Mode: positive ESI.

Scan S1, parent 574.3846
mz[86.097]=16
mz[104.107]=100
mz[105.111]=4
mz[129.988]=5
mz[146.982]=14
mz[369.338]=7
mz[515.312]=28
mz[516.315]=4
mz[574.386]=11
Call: C28H58NNaO7P+; most likely C28H58NO7P as [M+Na]+. No structure assigned. Class: Glycerophospholipids. Eluted at 7.1 min.
Fragment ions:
  574.386: C28H58NNaO7P+ (precursor)
  515.312: C25H49NaO7P+
  369.338: C23H45O3+
  146.982: C2H5NaO4P+
  104.107: C5H14NO+
  86.097: C5H12N+

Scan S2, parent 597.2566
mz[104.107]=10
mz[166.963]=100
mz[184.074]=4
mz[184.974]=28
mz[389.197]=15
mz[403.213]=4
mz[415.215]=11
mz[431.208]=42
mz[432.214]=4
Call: Unassigned. Eluted at 7.1 min.

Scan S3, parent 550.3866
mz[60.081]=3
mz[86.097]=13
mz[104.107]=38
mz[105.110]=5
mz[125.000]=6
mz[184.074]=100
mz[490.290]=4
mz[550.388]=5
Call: Fragments are those of a lysophosphatidylcholine. Mass fits LPC 20:1, C28H56NO7P, as [M+H]+. Double-bond position and branching are not determined. Eluted at 7.0 min.
Fragment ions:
  550.388: C28H57NO7P+ (precursor)
  184.074: C5H15NO4P+
  125.000: C2H6O4P+
  104.107: C5H14NO+
  86.097: C5H12N+

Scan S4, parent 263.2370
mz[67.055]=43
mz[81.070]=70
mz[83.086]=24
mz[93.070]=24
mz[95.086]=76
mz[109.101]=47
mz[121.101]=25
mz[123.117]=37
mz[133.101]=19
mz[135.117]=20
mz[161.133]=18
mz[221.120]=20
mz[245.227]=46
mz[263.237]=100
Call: Ion formula C18H31O+; adduct and structure open. Class: Fatty Acyls. Eluted at 7.4 min.
Fragment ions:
  263.237: C18H31O+ (precursor)
  245.227: C18H29+
  161.133: C12H17+
  135.117: C10H15+
  133.101: C10H13+
  123.117: C9H15+
  121.101: C9H13+
  109.101: C8H13+
  95.086: C7H11+
  93.070: C7H9+
  83.086: C6H11+
  81.070: C6H9+
  67.055: C5H7+

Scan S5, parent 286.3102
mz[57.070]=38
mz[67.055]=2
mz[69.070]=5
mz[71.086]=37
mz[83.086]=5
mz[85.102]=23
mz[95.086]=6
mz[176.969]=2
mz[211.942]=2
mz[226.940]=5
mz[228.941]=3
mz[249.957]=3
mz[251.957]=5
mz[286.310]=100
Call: Ion formula C18H40NO+; adduct and structure open. Eluted at 7.2 min.
Fragment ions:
  286.310: C18H40NO+ (precursor)
  95.086: C7H11+
  85.102: C6H13+
  83.086: C6H11+
  71.086: C5H11+
  69.070: C5H9+
  67.055: C5H7+
  57.070: C4H9+

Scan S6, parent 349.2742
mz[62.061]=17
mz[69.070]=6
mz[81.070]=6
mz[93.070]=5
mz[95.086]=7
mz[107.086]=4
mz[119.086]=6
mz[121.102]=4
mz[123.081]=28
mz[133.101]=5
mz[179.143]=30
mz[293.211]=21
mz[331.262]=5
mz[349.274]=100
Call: Ion formula C22H37O3+; adduct and structure open. Eluted at 7.0 min.
Chance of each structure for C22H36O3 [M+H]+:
  12,15-Epoxy-13,14-dimethyleicosa-10,12,14-trienoic acid, CCCCCc1oc(C=CCCCCCCCCC(=O)O)c(C)c1C 0.26
  something else 0.74
Fragment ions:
  349.274: C22H37O3+ (precursor)
  331.262: C22H35O2+
  293.211: C18H29O3+
  179.143: C12H19O+
  133.101: C10H13+
  123.081: C8H11O+
  121.102: C9H13+
  119.086: C9H11+
  107.086: C8H11+
  95.086: C7H11+
  93.070: C7H9+
  81.070: C6H9+
  69.070: C5H9+

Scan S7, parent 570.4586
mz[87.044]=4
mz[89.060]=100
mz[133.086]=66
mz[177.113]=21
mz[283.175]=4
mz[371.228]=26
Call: C29H64NO9+; most likely C29H60O9 as [M+NH4]+. No structure assigned. Class: Organooxygen compounds. Eluted at 7.4 min.
Chance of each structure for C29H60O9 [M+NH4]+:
  CCCCCCCCCCCC(C)OCCOCCOCCOCCOCCOCCOCCOCCO 0.26
  CCCCCCCCCCCCCOCCOCCOCCOCCOCCOCCOCCOCCO 0.14
  CCCCCCCCCCC(CC)OCCOCCOCCOCCOCCOCCOCCOCCO (in silico) 0.04
  CCCCCCC(CCCCCC)OCCOCCOCCOCCOCCOCCOCCOCCO (in silico) 0.03
  something else 0.53
Fragment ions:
  371.228: C16H35O9+
  177.113: C8H17O4+
  133.086: C6H13O3+
  89.060: C4H9O2+
  87.044: C4H7O2+

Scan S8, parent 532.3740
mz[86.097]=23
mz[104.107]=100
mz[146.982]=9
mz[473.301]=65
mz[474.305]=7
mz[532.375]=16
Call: C26H56NO6P, seen as [M+Na]+: LPC O-18:0. (ether lysophosphatidylcholine). Eluted at 7.1 min.
Fragment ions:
  532.375: C26H56NNaO6P+ (precursor)
  473.301: C23H47NaO6P+
  146.982: C2H5NaO4P+
  104.107: C5H14NO+
  86.097: C5H12N+

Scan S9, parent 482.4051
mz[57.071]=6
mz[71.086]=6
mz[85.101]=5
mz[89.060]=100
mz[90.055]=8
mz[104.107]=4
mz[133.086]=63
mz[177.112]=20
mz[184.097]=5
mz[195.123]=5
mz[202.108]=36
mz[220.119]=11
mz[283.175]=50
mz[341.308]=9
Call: Ion formula C25H56NO7+; adduct and structure open. Class: Organooxygen compounds. Eluted at 7.4 min.
Fragment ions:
  283.175: C12H27O7+
  220.119: C9H18NO5+
  202.108: C9H16NO4+
  195.123: C8H19O5+
  184.097: C9H14NO3+
  85.101: C6H13+
  71.086: C5H11+
  57.071: C4H9+

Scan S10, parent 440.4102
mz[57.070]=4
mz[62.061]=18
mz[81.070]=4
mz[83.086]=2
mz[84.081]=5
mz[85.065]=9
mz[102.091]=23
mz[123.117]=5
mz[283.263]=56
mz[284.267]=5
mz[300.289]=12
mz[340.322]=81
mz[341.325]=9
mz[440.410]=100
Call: C27H54NO3+; most likely C27H53NO3 as [M+H]+. No structure assigned. Class: Fatty Acyls. Eluted at 7.1 min.
Chance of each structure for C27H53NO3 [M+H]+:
  CCCCCCCCCCCCCCCC(=O)OCCN1C(C)(C)CC(O)CC1(C)C (in silico) 0.20
  something else 0.80
Fragment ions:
  440.410: C27H54NO3+ (precursor)
  340.322: C21H42NO2+
  300.289: C18H38NO2+
  283.263: C18H35O2+
  123.117: C9H15+
  102.091: C5H12NO+
  85.065: C5H9O+
  84.081: C5H10N+
  81.070: C6H9+
  62.061: C2H8NO+
  57.070: C4H9+

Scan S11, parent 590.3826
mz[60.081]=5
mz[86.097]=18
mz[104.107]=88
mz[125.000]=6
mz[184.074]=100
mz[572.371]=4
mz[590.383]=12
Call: C30H57NO8P+; most likely C30H56NO8P as [M+H]+. No structure assigned. Class: Glycerophospholipids. Eluted at 6.7 min.
Chance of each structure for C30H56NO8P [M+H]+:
  CCCCCc1oc(CCCCCCCCCCC(=O)OCC(O)COP(=O)([O-])OCC[N+](C)(C)C)c(C)c1C (in silico) 0.14
  CCCCCc1oc(CCCCCCCCCCC(=O)OC(CO)COP(=O)([O-])OCC[N+](C)(C)C)c(C)c1C (in silico) 0.06
  something else 0.80
Fragment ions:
  590.383: C30H57NO8P+ (precursor)
  184.074: C5H15NO4P+
  125.000: C2H6O4P+
  104.107: C5H14NO+
  86.097: C5H12N+
  60.081: C3H10N+

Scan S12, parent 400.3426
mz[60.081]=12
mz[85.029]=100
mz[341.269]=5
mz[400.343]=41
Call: Ion formula C23H46NO4+; adduct and structure open. Eluted at 6.7 min.
Fragment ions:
  400.343: C23H46NO4+ (precursor)
  341.269: C20H37O4+
  85.029: C4H5O2+
  60.081: C3H10N+

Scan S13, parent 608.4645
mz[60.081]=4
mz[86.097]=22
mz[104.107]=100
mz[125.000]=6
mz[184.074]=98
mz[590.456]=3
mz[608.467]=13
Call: Fragments are those of a lysophosphatidylcholine. Mass fits LPC 24:0, C32H66NO7P, as [M+H]+. The spectrum gives chain length, not branching or attachment site. Eluted at 7.1 min.
Fragment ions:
  608.467: C32H67NO7P+ (precursor)
  184.074: C5H15NO4P+
  125.000: C2H6O4P+
  104.107: C5H14NO+
  86.097: C5H12N+
  60.081: C3H10N+

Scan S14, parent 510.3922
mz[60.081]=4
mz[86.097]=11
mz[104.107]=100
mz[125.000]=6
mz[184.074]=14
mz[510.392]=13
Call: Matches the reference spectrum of LPC O-18:0: C26H56NO6P, ion [M+H]+. Belongs to ether lysophosphatidylcholine. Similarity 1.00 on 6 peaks. Eluted at 7.1 min.
Fragment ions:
  510.392: C26H57NO6P+ (precursor)
  184.074: C5H15NO4P+
  125.000: C2H6O4P+
  104.107: C5H14NO+
  86.097: C5H12N+
  60.081: C3H10N+

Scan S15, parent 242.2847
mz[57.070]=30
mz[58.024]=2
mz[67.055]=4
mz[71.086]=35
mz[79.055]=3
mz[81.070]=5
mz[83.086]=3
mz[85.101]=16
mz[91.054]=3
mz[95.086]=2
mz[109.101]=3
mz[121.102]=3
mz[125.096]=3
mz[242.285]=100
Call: Ion formula C16H36N+; adduct and structure open. Class: Organonitrogen compounds. Eluted at 7.4 min.
Fragment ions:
  242.285: C16H36N+ (precursor)
  85.101: C6H13+
  83.086: C6H11+
  71.086: C5H11+
  57.070: C4H9+

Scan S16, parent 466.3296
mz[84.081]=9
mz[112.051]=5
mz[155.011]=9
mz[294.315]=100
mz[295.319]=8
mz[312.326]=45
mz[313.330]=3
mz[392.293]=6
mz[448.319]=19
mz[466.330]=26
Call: C23H49NO6P+; most likely C23H48NO6P as [M+H]+. No structure assigned. Eluted at 7.0 min.
Fragment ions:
  466.330: C23H49NO6P+ (precursor)
  448.319: C23H47NO5P+
  392.293: C20H43NO4P+
  312.326: C20H42NO+
  294.315: C20H40N+
  155.011: C3H8O5P+
  84.081: C5H10N+

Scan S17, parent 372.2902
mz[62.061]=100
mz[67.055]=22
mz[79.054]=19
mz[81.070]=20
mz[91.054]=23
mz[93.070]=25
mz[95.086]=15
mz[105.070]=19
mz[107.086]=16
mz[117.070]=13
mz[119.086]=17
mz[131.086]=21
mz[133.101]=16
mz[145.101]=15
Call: Lipid: NAE 22:6 (C24H37NO2, [M+H]+). Eluted at 7.0 min.
Fragment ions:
  145.101: C11H13+
  133.101: C10H13+
  131.086: C10H11+
  119.086: C9H11+
  117.070: C9H9+
  107.086: C8H11+
  105.070: C8H9+
  95.086: C7H11+
  93.070: C7H9+
  91.054: C7H7+
  81.070: C6H9+
  79.054: C6H7+
  67.055: C5H7+
  62.061: C2H8NO+

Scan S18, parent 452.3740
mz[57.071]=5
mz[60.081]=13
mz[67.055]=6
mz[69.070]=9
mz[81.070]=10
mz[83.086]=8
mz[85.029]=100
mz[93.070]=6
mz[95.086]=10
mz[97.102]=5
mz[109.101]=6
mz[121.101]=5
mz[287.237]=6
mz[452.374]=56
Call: Ion formula C27H50NO4+; adduct and structure open. Eluted at 7.0 min.
Fragment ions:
  452.374: C27H50NO4+ (precursor)
  121.101: C9H13+
  109.101: C8H13+
  97.102: C7H13+
  95.086: C7H11+
  93.070: C7H9+
  85.029: C4H5O2+
  83.086: C6H11+
  81.070: C6H9+
  69.070: C5H9+
  67.055: C5H7+
  60.081: C3H10N+
  57.071: C4H9+

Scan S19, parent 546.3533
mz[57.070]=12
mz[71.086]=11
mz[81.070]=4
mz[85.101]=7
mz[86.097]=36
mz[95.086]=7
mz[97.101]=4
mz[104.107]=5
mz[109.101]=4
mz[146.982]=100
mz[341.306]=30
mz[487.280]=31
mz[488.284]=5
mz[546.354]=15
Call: Ion formula C26H54NNaO7P+; adduct and structure open. Class: Glycerophospholipids. Eluted at 6.7 min.
Fragment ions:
  546.354: C26H54NNaO7P+ (precursor)
  487.280: C23H45NaO7P+
  341.306: C21H41O3+
  146.982: C2H5NaO4P+
  109.101: C8H13+
  104.107: C5H14NO+
  95.086: C7H11+
  86.097: C5H12N+
  85.101: C6H13+
  81.070: C6H9+
  71.086: C5H11+
  57.070: C4H9+

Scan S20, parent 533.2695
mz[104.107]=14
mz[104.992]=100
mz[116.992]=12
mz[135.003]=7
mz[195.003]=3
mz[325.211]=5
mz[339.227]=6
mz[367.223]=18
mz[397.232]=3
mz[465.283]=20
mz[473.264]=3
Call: Not annotated. Eluted at 6.7 min.

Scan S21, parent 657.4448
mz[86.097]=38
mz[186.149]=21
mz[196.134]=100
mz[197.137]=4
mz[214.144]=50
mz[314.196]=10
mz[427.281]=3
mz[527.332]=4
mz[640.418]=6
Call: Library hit: Enniatin B; C33H57N3O9; [M+NH4]+; CC(C)C1OC(=O)C(C(C)C)N(C)C(=O)C(C(C)C)OC(=O)C(C(C)C)N(C)C(=O)C(C(C)C)OC(=O)C(C(C)C)N(C)C1=O. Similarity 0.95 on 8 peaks. Eluted at 7.2 min.
Fragment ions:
  527.332: C27H47N2O8+
  427.281: C22H39N2O6+
  314.196: C16H28NO5+
  214.144: C11H20NO3+
  196.134: C11H18NO2+
  186.149: C10H20NO2+
  86.097: C5H12N+

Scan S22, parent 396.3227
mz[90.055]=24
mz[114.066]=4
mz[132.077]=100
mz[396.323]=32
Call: C22H42N3O3+; most likely C22H41N3O3 as [M+H]+. No structure assigned. Class: Carboxylic acids and derivatives. Eluted at 6.7 min.
Fragment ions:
  396.323: C22H42N3O3+ (precursor)
  132.077: C4H10N3O2+
  90.055: C3H8NO2+

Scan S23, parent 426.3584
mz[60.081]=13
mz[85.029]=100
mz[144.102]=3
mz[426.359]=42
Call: Ion formula C25H48NO4+; adduct and structure open. Eluted at 6.8 min.
Fragment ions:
  426.359: C25H48NO4+ (precursor)
  85.029: C4H5O2+
  60.081: C3H10N+

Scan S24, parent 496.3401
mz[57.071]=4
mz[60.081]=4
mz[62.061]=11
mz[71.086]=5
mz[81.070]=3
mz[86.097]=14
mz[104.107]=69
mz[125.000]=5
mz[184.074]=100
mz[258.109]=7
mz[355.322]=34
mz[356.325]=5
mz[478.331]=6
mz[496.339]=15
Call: Ion formula C24H51NO7P+; adduct and structure open. Class: Glycerophospholipids. Eluted at 7.2 min.
Fragment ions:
  496.339: C24H51NO7P+ (precursor)
  478.331: C24H49NO6P+
  355.322: C22H43O3+
  184.074: C5H15NO4P+
  125.000: C2H6O4P+
  104.107: C5H14NO+
  86.097: C5H12N+
  71.086: C5H11+
  62.061: C2H8NO+
  57.071: C4H9+

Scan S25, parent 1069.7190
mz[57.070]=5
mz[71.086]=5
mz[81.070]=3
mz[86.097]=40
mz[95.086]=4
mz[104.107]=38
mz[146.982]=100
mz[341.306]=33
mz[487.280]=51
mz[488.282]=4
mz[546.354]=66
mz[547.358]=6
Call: Ion formula C52H108N2NaO14P2+; adduct and structure open. Eluted at 6.8 min.
Fragment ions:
  146.982: C2H5NaO4P+
  104.107: C5H14NO+
  95.086: C7H11+
  86.097: C5H12N+
  71.086: C5H11+
  57.070: C4H9+

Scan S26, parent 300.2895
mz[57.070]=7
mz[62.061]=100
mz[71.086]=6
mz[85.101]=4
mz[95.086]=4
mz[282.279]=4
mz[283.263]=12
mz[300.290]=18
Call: C18H37NO2, seen as [M+H]+. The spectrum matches Palmitoylethanolamide, CCCCCCCCCCCCCCCC(=O)NCCO (MSI level 2). In shorthand, NAE 16:0. The spectrum does not place double bonds or branches. (Organic acids and derivatives / Carboximidic acids and derivatives). Eluted at 7.3 min.
Fragment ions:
  300.290: C18H38NO2+ (precursor)
  283.263: C18H35O2+
  282.279: C18H36NO+
  95.086: C7H11+
  85.101: C6H13+
  71.086: C5H11+
  62.061: C2H8NO+
  57.070: C4H9+

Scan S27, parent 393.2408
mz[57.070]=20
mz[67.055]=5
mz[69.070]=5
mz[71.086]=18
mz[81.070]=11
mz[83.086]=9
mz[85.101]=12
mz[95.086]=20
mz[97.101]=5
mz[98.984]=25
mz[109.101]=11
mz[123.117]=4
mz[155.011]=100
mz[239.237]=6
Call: Ion formula C19H38O6P+; adduct and structure open. Class: Glycerophospholipids. Eluted at 7.2 min.
Chance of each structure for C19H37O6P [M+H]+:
  CPA(16:0/0:0), CCCCCCCCCCCCCCCC(=O)OCC1COP(=O)(O)O1 0.30
  something else 0.70
Fragment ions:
  239.237: C16H31O+
  155.011: C3H8O5P+
  123.117: C9H15+
  109.101: C8H13+
  98.984: H4O4P+
  97.101: C7H13+
  95.086: C7H11+
  85.101: C6H13+
  83.086: C6H11+
  81.070: C6H9+
  71.086: C5H11+
  69.070: C5H9+
  67.055: C5H7+
  57.070: C4H9+

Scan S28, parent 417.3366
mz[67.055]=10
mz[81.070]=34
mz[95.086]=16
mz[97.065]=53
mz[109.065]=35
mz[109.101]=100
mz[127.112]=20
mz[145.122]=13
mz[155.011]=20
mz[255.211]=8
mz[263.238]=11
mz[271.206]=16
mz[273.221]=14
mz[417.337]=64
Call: C27H45O3+; most likely C27H44O3 as [M+H]+. No structure assigned. Eluted at 7.1 min.
Chance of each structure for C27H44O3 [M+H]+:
  20,22-Dihydroxycholest-4-en-3-one, CC(C)CCC(O)C(C)(O)C1CCC2C3CCC4=CC(=O)CCC4(C)C3CCC21C 0.31
  CC(C(O)CCC(C)(C)O)C1CCC2C3CCC4=CC(=O)CCC4(C)C3CCC12C 0.09
  CC(C)CC(O)CC(C)(O)C1CCC2C3CCC4=CC(=O)CCC4(C)C3CCC21C 0.08
  stachsterol, CC(C)(O)CCCC(C)(O)C1CCC2C3CCC4=CC(=O)CCC4(C)C3CCC21C 0.04
  something else 0.48
Fragment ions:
  417.337: C27H45O3+ (precursor)
  273.221: C19H29O+
  271.206: C19H27O+
  263.238: C18H31O+
  255.211: C19H27+
  145.122: C8H17O2+
  127.112: C8H15O+
  109.101: C8H13+
  109.065: C7H9O+
  97.065: C6H9O+
  95.086: C7H11+
  81.070: C6H9+
  67.055: C5H7+

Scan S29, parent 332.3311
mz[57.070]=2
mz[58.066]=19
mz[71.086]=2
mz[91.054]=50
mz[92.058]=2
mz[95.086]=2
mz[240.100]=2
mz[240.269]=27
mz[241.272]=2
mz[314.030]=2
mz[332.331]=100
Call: Benzyl-dimethyl-tetradecylammonium, CCCCCCCCCCCCCC[N+](C)(C)Cc1ccccc1 or a close isomer (C23H42N, [M]+). Class: Benzene and substituted derivatives. Eluted at 6.9 min.
Chance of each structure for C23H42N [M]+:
  Benzyl-dimethyl-tetradecylammonium, CCCCCCCCCCCCCC[N+](C)(C)Cc1ccccc1 0.96
  something else 0.04
Fragment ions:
  332.331: C23H42N+ (precursor)
  240.269: C16H34N+
  91.054: C7H7+
  58.066: C3H8N+
  57.070: C4H9+

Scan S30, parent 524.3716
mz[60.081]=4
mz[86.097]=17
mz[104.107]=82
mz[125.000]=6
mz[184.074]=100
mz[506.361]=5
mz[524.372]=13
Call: LPC 18:0, C26H54NO7P, [M+H]+; lysophosphatidylcholine by its class-specific fragments. Eluted at 7.2 min.
Fragment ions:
  524.372: C26H55NO7P+ (precursor)
  506.361: C26H53NO6P+
  184.074: C5H15NO4P+
  125.000: C2H6O4P+
  104.107: C5H14NO+
  86.097: C5H12N+
  60.081: C3H10N+

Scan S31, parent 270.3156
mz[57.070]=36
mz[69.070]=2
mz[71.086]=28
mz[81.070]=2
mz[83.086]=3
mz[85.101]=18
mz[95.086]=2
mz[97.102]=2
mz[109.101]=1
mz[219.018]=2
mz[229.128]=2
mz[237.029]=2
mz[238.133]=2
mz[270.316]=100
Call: Ion formula C18H40N+; adduct and structure open. Class: Organonitrogen compounds. Eluted at 7.2 min.
Fragment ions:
  270.316: C18H40N+ (precursor)
  97.102: C7H13+
  85.101: C6H13+
  83.086: C6H11+
  71.086: C5H11+
  69.070: C5H9+
  57.070: C4H9+

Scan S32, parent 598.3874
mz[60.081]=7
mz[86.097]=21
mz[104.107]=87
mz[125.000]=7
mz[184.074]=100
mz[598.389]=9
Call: lysophosphatidylcholine; LPC 24:5; C32H56NO7P; [M+H]+. The chain is known only by its carbons and double bonds. Eluted at 6.7 min.
Fragment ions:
  598.389: C32H57NO7P+ (precursor)
  184.074: C5H15NO4P+
  125.000: C2H6O4P+
  104.107: C5H14NO+
  86.097: C5H12N+
  60.081: C3H10N+

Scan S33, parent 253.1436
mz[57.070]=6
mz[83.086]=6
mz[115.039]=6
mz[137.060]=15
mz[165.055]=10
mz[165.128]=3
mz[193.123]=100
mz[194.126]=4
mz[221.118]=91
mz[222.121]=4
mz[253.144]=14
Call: C14H21O4+; most likely C14H20O4 as [M+H]+. No structure assigned. Eluted at 6.7 min.
Chance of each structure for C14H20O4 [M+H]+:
  COC(=O)CCC(=O)C1=C(C)C(=O)CCC1(C)C (in silico) 0.09
  COC(=O)C1(C)CC2C(=O)CC1(C)C(=O)C2(C)C 0.07
  something else 0.84
Fragment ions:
  253.144: C14H21O4+ (precursor)
  221.118: C13H17O3+
  193.123: C12H17O2+
  165.055: C9H9O3+
  137.060: C8H9O2+
  115.039: C5H7O3+
  83.086: C6H11+
  57.070: C4H9+
